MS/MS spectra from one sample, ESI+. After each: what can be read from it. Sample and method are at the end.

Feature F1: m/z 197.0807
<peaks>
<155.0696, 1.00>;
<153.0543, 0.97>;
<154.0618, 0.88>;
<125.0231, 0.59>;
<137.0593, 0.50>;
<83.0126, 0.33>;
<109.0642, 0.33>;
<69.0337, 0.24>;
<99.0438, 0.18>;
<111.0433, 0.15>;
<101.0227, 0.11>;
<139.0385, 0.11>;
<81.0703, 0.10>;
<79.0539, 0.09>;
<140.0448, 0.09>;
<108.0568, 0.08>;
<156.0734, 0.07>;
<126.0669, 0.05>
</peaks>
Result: Ion C10H13O4+, likely [M+H]+ of C10H12O4; structure open. Elutes at 2.5 min.
Fragment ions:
m/z 69.0337 C4H5O+
m/z 79.0539 C6H7+
m/z 81.0703 C6H9+
m/z 83.0126 C4H3O2+
m/z 99.0438 C5H7O2+ loss of C5H6O2
m/z 101.0227 C4H5O3+ loss of C6H8O
m/z 109.0642 C7H9O+ loss of C3H4O3
m/z 111.0433 C6H7O2+ loss of C4H6O2
m/z 125.0231 C6H5O3+ loss of C4H8O
m/z 139.0385 C7H7O3+ loss of C3H6O
m/z 153.0543 C8H9O3+ loss of C2H4O
m/z 154.0618 C8H10O3+•
m/z 155.0696 C8H11O3+ loss of C2H2O
Chance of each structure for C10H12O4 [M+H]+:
CC(=O)C(C)c1cc(O)c(C)c(=O)o1 (in silico) 0.12
not listed 0.88

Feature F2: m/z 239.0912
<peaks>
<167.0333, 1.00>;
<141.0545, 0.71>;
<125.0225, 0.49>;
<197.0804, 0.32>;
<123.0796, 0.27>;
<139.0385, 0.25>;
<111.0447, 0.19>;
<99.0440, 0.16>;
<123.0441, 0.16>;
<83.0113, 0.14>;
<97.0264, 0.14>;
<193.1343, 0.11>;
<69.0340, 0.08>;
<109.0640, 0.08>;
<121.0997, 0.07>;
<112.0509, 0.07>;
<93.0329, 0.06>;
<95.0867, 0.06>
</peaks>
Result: Ion C12H15O5+, likely [M+H]+ of C12H14O5; structure open. Class: Pyrans. Elutes at 2.6 min.
Fragment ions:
m/z 69.0340 C4H5O+
m/z 93.0329 C6H5O+
m/z 99.0440 C5H7O2+
m/z 109.0640 C7H9O+
m/z 111.0447 C6H7O2+
m/z 125.0225 C6H5O3+
m/z 139.0385 C7H7O3+
m/z 141.0545 C7H9O3+ loss of C5H6O2
m/z 167.0333 C8H7O4+ loss of C4H8O
m/z 197.0804 C10H13O4+ loss of C2H2O
Chance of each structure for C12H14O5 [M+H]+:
CC(=O)C(C)C(=O)Cc1cc(O)c(C)c(=O)o1 (in silico) 0.17
not listed 0.83

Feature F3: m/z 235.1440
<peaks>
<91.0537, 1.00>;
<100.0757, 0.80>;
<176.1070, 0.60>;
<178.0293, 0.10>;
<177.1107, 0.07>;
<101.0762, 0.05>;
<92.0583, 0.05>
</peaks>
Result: Ion C13H19N2O2+, likely [M+H]+ of C13H18N2O2; structure open. Class: Benzene and substituted derivatives. Elutes at 2.7 min.
Fragment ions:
m/z 91.0537 C7H7+
m/z 100.0757 C5H10NO+
m/z 176.1070 C11H14NO+ loss of C2H5NO
Chance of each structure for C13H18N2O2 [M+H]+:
CC(=O)NCCCNC(=O)Cc1ccccc1 (in silico) 0.24
not listed 0.76

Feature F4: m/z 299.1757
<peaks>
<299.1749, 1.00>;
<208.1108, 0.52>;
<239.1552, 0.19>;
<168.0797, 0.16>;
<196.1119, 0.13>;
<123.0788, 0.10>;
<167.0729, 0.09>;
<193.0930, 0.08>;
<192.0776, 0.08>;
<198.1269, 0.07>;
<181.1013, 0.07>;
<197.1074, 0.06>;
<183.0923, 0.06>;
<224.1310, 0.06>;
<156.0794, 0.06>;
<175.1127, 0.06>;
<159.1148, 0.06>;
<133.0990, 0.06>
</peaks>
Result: Composition C18H23N2O2+; not identified further. Elutes at 2.7 min.
Fragment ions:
m/z 156.0794 C11H10N+
m/z 167.0729 C12H9N+•
m/z 168.0797 C12H10N+
m/z 181.1013 C14H13+
m/z 196.1119 C14H14N+
m/z 197.1074 C13H13N2+
m/z 198.1269 C14H16N+
m/z 208.1108 C15H14N+ loss of C3H9NO2
m/z 224.1310 C15H16N2+•
m/z 299.1749 C18H23N2O2+ precursor

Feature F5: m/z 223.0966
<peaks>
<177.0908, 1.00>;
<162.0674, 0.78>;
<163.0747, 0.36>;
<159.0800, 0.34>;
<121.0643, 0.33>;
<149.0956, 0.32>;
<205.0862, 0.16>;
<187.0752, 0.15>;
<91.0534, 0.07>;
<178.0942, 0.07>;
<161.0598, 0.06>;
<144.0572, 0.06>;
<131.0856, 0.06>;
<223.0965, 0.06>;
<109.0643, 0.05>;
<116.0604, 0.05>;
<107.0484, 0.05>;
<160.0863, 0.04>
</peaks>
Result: Ion C12H15O4+, likely [M+H]+ of C12H14O4; structure open. Elutes at 2.8 min.
Fragment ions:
m/z 91.0534 C7H7+
m/z 107.0484 C7H7O+
m/z 109.0643 C7H9O+
m/z 121.0643 C8H9O+
m/z 131.0856 C10H11+ loss of C2H4O4
m/z 149.0956 C10H13O+ loss of C2H2O3
m/z 159.0800 C11H11O+ loss of CH2O2 + H2O
m/z 161.0598 C10H9O2+ loss of C2H6O2
m/z 162.0674 C10H10O2+•
m/z 163.0747 C10H11O2+ loss of C2H4O2
m/z 177.0908 C11H13O2+ loss of CH2O2
m/z 187.0752 C12H11O2+ loss of 2 H2O
m/z 205.0862 C12H13O3+ loss of H2O
m/z 223.0965 C12H15O4+ precursor

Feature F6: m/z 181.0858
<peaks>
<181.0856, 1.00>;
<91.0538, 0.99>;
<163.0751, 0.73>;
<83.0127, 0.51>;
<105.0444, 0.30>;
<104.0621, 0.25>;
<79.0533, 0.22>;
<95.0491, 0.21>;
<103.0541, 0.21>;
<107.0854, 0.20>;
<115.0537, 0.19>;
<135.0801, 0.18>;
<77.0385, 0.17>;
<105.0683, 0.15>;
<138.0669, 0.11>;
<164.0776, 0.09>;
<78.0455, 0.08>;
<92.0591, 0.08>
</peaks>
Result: Ion C10H13O3+, likely [M+H]+ of C10H12O3; structure open. Elutes at 3.3 min.
Fragment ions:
m/z 77.0385 C6H5+
m/z 79.0533 C6H7+
m/z 83.0127 C4H3O2+ loss of C6H10O
m/z 91.0538 C7H7+ loss of C3H6O3
m/z 95.0491 C6H7O+ loss of C4H6O2
m/z 103.0541 C8H7+ loss of C2H6O3
m/z 104.0621 C8H8+•
m/z 107.0854 C8H11+ loss of C2H2O3
m/z 115.0537 C9H7+ loss of CH6O3
m/z 135.0801 C9H11O+ loss of CH2O2
m/z 138.0669 C8H10O2+•
m/z 163.0751 C10H11O2+ loss of H2O
m/z 181.0856 C10H13O3+ precursor
Chance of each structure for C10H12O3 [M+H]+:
desmethylnectriapyrone, CC=C(C)c1cc(O)c(C)c(=O)o1 0.21
6-ethyl-2,4-dihydroxy-3-methylbenzaldehyde, CCc1cc(O)c(C)c(O)c1C=O 0.05
not listed 0.74

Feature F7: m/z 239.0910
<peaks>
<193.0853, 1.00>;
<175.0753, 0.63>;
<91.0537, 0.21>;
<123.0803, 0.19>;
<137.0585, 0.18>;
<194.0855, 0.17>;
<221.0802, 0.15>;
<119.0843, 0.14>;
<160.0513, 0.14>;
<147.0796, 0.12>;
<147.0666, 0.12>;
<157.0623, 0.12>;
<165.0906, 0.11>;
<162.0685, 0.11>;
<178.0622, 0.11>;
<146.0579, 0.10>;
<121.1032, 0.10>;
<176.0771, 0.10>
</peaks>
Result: Composition C12H15O5+; not identified further. Elutes at 3.4 min.
Fragment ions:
m/z 91.0537 C7H7+
m/z 119.0843 C9H11+
m/z 147.0796 C10H11O+ loss of C2H4O4
m/z 160.0513 C10H8O2+•
m/z 165.0906 C10H13O2+ loss of C2H2O3
m/z 175.0753 C11H11O2+ loss of CH2O2 + H2O
m/z 178.0622 C10H10O3+•
m/z 193.0853 C11H13O3+ loss of CH2O2
m/z 221.0802 C12H13O4+ loss of H2O

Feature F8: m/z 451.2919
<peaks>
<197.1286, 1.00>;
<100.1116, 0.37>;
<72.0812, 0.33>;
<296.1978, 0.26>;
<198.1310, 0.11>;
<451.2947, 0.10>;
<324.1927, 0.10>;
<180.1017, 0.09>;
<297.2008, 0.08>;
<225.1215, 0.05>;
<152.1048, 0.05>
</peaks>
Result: Composition C23H39N4O5+; not identified further. Elutes at 3.6 min.
Fragment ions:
m/z 72.0812 C4H10N+
m/z 100.1116 C6H14N+
m/z 180.1017 C10H14NO2+
m/z 197.1286 C10H17N2O2+
m/z 296.1978 C17H28O4+•
m/z 451.2947 C23H39N4O5+ precursor

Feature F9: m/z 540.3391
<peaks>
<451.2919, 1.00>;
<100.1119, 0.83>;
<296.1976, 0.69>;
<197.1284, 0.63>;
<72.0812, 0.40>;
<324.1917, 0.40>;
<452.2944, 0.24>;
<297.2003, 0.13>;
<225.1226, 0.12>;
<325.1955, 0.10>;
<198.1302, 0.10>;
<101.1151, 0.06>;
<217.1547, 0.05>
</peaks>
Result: Not annotated. Elutes at 3.6 min.

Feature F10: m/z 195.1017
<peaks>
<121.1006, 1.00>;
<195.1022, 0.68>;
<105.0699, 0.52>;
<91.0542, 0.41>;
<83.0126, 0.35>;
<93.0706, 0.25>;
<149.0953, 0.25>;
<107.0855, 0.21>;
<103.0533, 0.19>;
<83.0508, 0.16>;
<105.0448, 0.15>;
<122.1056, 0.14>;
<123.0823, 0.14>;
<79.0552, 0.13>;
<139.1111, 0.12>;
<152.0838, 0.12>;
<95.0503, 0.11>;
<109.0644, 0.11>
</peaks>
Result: Composition C11H15O3+; not identified further. Elutes at 3.6 min.
Fragment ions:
m/z 83.0126 C4H3O2+
m/z 91.0542 C7H7+
m/z 93.0706 C7H9+
m/z 103.0533 C8H7+ loss of C3H8O3
m/z 105.0699 C8H9+ loss of C3H6O3
m/z 107.0855 C8H11+ loss of C3H4O3
m/z 109.0644 C7H9O+ loss of C4H6O2
m/z 121.1006 C9H13+ loss of C2H2O3
m/z 139.1111 C9H15O+ loss of C2O2
m/z 149.0953 C10H13O+ loss of CH2O2
m/z 195.1022 C11H15O3+ precursor

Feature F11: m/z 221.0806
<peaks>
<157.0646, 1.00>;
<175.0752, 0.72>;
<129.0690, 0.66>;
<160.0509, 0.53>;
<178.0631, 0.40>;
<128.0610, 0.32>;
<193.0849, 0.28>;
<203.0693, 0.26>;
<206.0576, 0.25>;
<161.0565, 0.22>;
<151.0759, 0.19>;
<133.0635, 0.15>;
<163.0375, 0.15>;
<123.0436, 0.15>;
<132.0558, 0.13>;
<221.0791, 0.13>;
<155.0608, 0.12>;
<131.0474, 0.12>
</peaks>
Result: Ion C12H13O4+, likely [M+H]+ of C12H12O4; structure open. Elutes at 3.7 min.
Fragment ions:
m/z 128.0610 C10H8+•
m/z 129.0690 C10H9+ loss of C2H4O4
m/z 132.0558 C9H8O+•
m/z 133.0635 C9H9O+ loss of C3H4O3
m/z 157.0646 C11H9O+ loss of CH2O2 + H2O
m/z 160.0509 C10H8O2+•
m/z 175.0752 C11H11O2+ loss of CH2O2
m/z 193.0849 C11H13O3+ loss of CO
m/z 203.0693 C12H11O3+ loss of H2O
m/z 206.0576 C11H10O4+•
m/z 221.0791 C12H13O4+ precursor

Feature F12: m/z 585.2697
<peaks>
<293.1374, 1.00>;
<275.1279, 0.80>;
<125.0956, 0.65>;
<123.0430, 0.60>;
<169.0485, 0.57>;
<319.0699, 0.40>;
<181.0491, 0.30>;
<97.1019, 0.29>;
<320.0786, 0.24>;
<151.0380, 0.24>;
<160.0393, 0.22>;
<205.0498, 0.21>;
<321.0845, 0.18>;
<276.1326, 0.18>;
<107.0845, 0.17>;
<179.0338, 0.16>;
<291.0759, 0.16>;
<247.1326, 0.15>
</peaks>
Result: Composition C32H41O10+; not identified further. Elutes at 3.8 min.
Fragment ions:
m/z 97.1019 C7H13+
m/z 107.0845 C8H11+
m/z 125.0956 C8H13O+
m/z 151.0380 C8H7O3+
m/z 169.0485 C8H9O4+
m/z 179.0338 C9H7O4+
m/z 181.0491 C9H9O4+
m/z 205.0498 C11H9O4+
m/z 247.1326 C15H19O3+
m/z 275.1279 C16H19O4+
m/z 293.1374 C16H21O5+

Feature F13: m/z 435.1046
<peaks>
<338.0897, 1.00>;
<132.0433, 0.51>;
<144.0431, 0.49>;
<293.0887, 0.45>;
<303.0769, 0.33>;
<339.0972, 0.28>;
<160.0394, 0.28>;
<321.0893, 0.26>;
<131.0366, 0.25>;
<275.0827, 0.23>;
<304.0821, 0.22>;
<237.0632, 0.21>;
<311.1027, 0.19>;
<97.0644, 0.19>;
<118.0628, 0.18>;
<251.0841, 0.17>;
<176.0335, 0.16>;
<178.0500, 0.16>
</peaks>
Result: Ion C20H23N2O5S2+, likely [M+H]+ of C20H22N2O5S2; structure open. Elutes at 4.0 min.
Fragment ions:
m/z 97.0644 C6H9O+
m/z 131.0366 C8H5NO+•
m/z 132.0433 C8H6NO+
m/z 144.0431 C9H6NO+
m/z 160.0394 C9H6NO2+
m/z 176.0335 C9H6NO3+
m/z 178.0500 C9H8NO3+
m/z 251.0841 C12H15N2O2S+
m/z 293.0887 C15H19NOS2+•
m/z 304.0821 C16H18NOS2+
m/z 311.1027 C17H15N2O4+
m/z 321.0893 C15H17N2O4S+
m/z 338.0897 C19H18N2S2+•

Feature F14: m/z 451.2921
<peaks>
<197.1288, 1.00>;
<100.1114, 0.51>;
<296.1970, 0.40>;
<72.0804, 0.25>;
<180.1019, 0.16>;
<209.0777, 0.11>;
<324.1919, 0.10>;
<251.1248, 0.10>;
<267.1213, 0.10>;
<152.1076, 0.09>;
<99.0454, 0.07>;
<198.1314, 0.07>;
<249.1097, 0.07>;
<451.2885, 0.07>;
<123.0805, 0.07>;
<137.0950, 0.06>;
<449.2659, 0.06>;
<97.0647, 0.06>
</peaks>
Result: Composition C23H39N4O5+; not identified further. Elutes at 4.1 min.
Fragment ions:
m/z 72.0804 C4H10N+
m/z 97.0647 C6H9O+
m/z 100.1114 C6H14N+
m/z 137.0950 C9H13O+
m/z 180.1019 C10H14NO2+
m/z 197.1288 C10H17N2O2+
m/z 251.1248 C12H17N3O3+•
m/z 267.1213 C14H19O5+
m/z 451.2885 C23H39N4O5+ precursor

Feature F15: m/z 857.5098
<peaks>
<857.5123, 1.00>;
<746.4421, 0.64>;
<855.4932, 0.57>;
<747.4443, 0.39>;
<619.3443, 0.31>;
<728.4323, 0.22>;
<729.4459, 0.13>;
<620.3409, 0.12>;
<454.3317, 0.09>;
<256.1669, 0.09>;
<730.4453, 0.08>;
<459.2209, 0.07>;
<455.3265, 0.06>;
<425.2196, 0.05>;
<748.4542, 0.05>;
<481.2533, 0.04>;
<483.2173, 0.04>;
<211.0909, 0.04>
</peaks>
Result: Unassigned. Elutes at 4.2 min.

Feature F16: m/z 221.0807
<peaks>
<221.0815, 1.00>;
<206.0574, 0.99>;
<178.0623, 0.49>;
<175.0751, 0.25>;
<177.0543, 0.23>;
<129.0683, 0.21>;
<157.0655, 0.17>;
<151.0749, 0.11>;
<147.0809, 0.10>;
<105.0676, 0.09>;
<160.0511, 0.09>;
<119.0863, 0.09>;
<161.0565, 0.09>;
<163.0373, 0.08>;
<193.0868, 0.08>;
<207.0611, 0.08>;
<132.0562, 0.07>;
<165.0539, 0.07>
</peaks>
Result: Ion C12H13O4+, likely [M+H]+ of C12H12O4; structure open. Elutes at 4.4 min.
Fragment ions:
m/z 147.0809 C10H11O+ loss of C2H2O3
m/z 151.0749 C9H11O2+ loss of C3H2O2
m/z 165.0539 C9H9O3+ loss of C3H4O
m/z 175.0751 C11H11O2+ loss of CH2O2
m/z 177.0543 C10H9O3+ loss of C2H4O
m/z 178.0623 C10H10O3+•
m/z 206.0574 C11H10O4+•
m/z 221.0815 C12H13O4+ precursor

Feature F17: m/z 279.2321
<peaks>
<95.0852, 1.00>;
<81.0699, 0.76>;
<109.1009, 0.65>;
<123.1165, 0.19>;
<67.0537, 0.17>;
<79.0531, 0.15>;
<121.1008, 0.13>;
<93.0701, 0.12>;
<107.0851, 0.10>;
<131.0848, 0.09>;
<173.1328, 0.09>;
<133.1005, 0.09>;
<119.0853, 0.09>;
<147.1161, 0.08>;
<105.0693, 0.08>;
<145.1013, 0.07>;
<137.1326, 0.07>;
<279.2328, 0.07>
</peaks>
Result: FA 18:3, C18H30O2, [M+H]+ (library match). Elutes at 4.9 min.
Fragment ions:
m/z 67.0537 C5H7+
m/z 79.0531 C6H7+
m/z 81.0699 C6H9+
m/z 93.0701 C7H9+
m/z 95.0852 C7H11+
m/z 105.0693 C8H9+
m/z 107.0851 C8H11+
m/z 109.1009 C8H13+
m/z 119.0853 C9H11+
m/z 121.1008 C9H13+
m/z 123.1165 C9H15+
m/z 131.0848 C10H11+
m/z 133.1005 C10H13+
m/z 137.1326 C10H17+
m/z 145.1013 C11H13+
m/z 147.1161 C11H15+
m/z 279.2328 C18H31O2+ precursor

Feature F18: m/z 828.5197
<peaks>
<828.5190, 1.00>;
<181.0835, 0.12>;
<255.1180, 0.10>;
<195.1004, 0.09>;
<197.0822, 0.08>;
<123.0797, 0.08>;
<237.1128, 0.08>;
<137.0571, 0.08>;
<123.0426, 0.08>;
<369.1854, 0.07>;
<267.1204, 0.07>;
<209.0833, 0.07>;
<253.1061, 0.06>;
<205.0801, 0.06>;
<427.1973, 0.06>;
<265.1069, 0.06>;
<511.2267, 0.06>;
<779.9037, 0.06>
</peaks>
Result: No annotation. Elutes at 5.0 min.

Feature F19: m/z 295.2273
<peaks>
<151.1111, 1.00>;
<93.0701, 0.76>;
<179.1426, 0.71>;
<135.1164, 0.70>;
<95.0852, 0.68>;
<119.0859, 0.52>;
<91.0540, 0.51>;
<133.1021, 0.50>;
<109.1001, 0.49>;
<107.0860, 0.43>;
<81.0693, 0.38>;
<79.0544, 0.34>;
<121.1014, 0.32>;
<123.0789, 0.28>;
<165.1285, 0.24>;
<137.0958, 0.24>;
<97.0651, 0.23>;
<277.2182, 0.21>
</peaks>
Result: Ion C18H31O3+, likely [M+H]+ of C18H30O3; structure open. Elutes at 5.2 min.
Fragment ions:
m/z 79.0544 C6H7+
m/z 81.0693 C6H9+
m/z 91.0540 C7H7+
m/z 93.0701 C7H9+
m/z 95.0852 C7H11+
m/z 97.0651 C6H9O+
m/z 107.0860 C8H11+
m/z 109.1001 C8H13+
m/z 119.0859 C9H11+
m/z 121.1014 C9H13+
m/z 135.1164 C10H15+
m/z 137.0958 C9H13O+
m/z 151.1111 C10H15O+
m/z 179.1426 C12H19O+

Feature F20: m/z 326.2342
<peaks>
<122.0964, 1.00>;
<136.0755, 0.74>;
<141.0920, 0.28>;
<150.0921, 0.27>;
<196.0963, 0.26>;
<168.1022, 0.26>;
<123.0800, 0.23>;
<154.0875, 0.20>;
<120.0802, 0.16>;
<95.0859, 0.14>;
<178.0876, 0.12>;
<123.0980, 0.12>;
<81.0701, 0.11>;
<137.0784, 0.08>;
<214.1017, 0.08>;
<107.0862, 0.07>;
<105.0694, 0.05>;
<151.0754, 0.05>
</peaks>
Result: Ion C18H32NO4+, likely [M+H]+ of C18H31NO4; structure open. Elutes at 5.3 min.
Fragment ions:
m/z 81.0701 C6H9+
m/z 95.0859 C7H11+
m/z 105.0694 C8H9+
m/z 107.0862 C8H11+
m/z 120.0802 C8H10N+
m/z 122.0964 C8H12N+
m/z 136.0755 C8H10NO+
m/z 151.0754 C9H11O2+
m/z 168.1022 C9H14NO2+
m/z 196.0963 C10H14NO3+

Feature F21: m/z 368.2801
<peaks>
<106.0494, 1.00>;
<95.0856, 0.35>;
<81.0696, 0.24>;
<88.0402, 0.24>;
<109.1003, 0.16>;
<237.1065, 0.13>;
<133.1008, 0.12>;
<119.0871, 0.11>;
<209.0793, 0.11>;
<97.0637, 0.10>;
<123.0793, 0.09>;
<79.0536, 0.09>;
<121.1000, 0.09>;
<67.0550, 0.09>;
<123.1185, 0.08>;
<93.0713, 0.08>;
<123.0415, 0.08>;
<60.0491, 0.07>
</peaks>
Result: Composition C21H38NO4+; not identified further. Elutes at 5.3 min.
Fragment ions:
m/z 67.0550 C5H7+
m/z 79.0536 C6H7+
m/z 81.0696 C6H9+
m/z 95.0856 C7H11+
m/z 97.0637 C6H9O+
m/z 106.0494 C3H8NO3+
m/z 109.1003 C8H13+
m/z 121.1000 C9H13+
m/z 133.1008 C10H13+

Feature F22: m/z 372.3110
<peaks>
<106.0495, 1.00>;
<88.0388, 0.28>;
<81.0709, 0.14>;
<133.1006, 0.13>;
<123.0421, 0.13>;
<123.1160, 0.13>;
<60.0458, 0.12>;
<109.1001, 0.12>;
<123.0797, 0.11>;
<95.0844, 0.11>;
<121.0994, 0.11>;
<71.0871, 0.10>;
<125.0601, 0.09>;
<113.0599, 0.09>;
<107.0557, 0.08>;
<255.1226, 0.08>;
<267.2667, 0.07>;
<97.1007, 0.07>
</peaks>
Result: Composition C21H42NO4+; not identified further. Elutes at 5.4 min.
Fragment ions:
m/z 88.0388 C3H6NO2+
m/z 95.0844 C7H11+
m/z 97.1007 C7H13+
m/z 106.0495 C3H8NO3+
m/z 109.1001 C8H13+
m/z 113.0599 C6H9O2+
m/z 123.1160 C9H15+
m/z 125.0601 C7H9O2+
m/z 133.1006 C10H13+
m/z 267.2667 C18H35O+

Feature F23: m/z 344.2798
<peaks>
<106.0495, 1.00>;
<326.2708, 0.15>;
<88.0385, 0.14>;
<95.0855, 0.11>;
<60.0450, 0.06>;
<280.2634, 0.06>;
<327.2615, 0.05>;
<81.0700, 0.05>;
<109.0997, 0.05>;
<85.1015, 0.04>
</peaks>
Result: Level 2: Ser-C16:0 | C19H37NO4 | [M+H]+ | CCCCCCCCCCCCCCCC(=O)NC(CO)C(=O)O Chain, branch and double-bond positions are not determined. Elutes at 5.4 min.
Fragment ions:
m/z 81.0700 C6H9+
m/z 85.1015 C6H13+
m/z 88.0385 C3H6NO2+
m/z 95.0855 C7H11+
m/z 106.0495 C3H8NO3+
m/z 280.2634 C18H34NO+ loss of CH2O2 + H2O

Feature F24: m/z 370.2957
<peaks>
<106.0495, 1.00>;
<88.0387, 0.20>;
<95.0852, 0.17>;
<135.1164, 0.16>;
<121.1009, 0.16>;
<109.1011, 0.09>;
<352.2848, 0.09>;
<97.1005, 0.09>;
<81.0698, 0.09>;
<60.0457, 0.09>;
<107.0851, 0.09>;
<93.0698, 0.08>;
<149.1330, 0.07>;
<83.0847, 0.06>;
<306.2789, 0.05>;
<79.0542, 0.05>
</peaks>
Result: Composition C21H40NO4+; not identified further. Elutes at 5.6 min.
Fragment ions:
m/z 79.0542 C6H7+
m/z 81.0698 C6H9+
m/z 83.0847 C6H11+
m/z 88.0387 C3H6NO2+
m/z 93.0698 C7H9+
m/z 95.0852 C7H11+
m/z 97.1005 C7H13+
m/z 106.0495 C3H8NO3+
m/z 107.0851 C8H11+
m/z 109.1011 C8H13+
m/z 121.1009 C9H13+
m/z 135.1164 C10H15+
m/z 149.1330 C11H17+
m/z 306.2789 C20H36NO+ loss of CH2O2 + H2O
m/z 352.2848 C21H38NO3+ loss of H2O

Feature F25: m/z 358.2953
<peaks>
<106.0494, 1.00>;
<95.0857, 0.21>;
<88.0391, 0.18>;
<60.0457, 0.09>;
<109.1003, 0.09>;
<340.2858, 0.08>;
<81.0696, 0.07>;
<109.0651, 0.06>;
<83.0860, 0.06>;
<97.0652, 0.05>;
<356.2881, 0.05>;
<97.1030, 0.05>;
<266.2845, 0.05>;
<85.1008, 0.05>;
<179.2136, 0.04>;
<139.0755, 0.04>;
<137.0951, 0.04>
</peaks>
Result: Composition C20H40NO4+; not identified further. Elutes at 5.7 min.
Fragment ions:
m/z 81.0696 C6H9+
m/z 83.0860 C6H11+
m/z 85.1008 C6H13+
m/z 88.0391 C3H6NO2+
m/z 95.0857 C7H11+
m/z 97.0652 C6H9O+
m/z 106.0494 C3H8NO3+
m/z 109.0651 C7H9O+
m/z 109.1003 C8H13+
m/z 137.0951 C9H13O+
m/z 139.0755 C8H11O2+

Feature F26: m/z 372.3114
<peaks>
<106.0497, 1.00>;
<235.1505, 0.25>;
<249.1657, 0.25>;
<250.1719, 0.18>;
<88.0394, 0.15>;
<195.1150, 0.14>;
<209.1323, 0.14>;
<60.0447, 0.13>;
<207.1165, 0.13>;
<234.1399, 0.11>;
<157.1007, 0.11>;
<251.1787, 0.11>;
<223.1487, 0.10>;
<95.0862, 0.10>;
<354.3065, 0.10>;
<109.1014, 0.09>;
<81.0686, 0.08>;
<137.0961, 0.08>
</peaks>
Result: Composition C21H42NO4+; not identified further. Elutes at 6.0 min.
Fragment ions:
m/z 60.0447 C2H6NO+
m/z 88.0394 C3H6NO2+
m/z 95.0862 C7H11+
m/z 106.0497 C3H8NO3+
m/z 109.1014 C8H13+
m/z 137.0961 C9H13O+
m/z 157.1007 C12H13+

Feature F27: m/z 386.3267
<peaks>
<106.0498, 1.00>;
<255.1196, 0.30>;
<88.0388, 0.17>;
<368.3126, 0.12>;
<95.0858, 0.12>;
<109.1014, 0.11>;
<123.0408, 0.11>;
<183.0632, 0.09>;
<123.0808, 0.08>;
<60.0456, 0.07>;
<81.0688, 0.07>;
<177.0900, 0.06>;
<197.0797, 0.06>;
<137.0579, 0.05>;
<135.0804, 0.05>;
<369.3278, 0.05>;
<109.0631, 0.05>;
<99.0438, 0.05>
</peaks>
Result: Composition C22H44NO4+; not identified further. Elutes at 6.1 min.
Fragment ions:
m/z 81.0688 C6H9+
m/z 88.0388 C3H6NO2+
m/z 95.0858 C7H11+
m/z 99.0438 C5H7O2+
m/z 106.0498 C3H8NO3+
m/z 109.1014 C8H13+
m/z 135.0804 C9H11O+
m/z 177.0900 C11H13O2+

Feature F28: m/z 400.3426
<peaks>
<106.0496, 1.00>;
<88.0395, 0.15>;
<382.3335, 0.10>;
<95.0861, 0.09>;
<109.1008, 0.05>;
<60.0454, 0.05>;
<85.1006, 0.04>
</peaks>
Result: C23H45NO4, [M+H]+, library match (level 2). SMILES OC(=O)C(CO)NC(=O)CCCCCCCCCCCCCCCCCCC Branching and double-bond position are not determined by this spectrum. Elutes at 6.3 min.
Fragment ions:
m/z 85.1006 C6H13+
m/z 88.0395 C3H6NO2+
m/z 95.0861 C7H11+
m/z 106.0496 C3H8NO3+
m/z 109.1008 C8H13+

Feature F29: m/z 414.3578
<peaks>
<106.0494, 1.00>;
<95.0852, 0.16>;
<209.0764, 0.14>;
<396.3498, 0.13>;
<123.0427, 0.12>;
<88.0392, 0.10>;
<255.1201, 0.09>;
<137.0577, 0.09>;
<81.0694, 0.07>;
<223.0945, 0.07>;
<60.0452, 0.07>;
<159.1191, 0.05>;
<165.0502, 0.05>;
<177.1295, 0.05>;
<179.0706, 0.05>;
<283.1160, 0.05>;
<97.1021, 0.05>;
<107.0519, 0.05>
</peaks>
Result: Composition C24H48NO4+; not identified further. Elutes at 6.5 min.
Fragment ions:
m/z 60.0452 C2H6NO+
m/z 81.0694 C6H9+
m/z 88.0392 C3H6NO2+
m/z 95.0852 C7H11+
m/z 106.0494 C3H8NO3+

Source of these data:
Source: Acrodontium salmoneum
Mass spectrometer: impact HD
Preparation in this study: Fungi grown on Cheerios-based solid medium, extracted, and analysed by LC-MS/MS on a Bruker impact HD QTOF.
Material: fungal culture extract
Medium: Cheerios-based medium
Data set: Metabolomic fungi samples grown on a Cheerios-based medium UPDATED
Tags: Metabolomic, fungi, Microbes, Cheerios
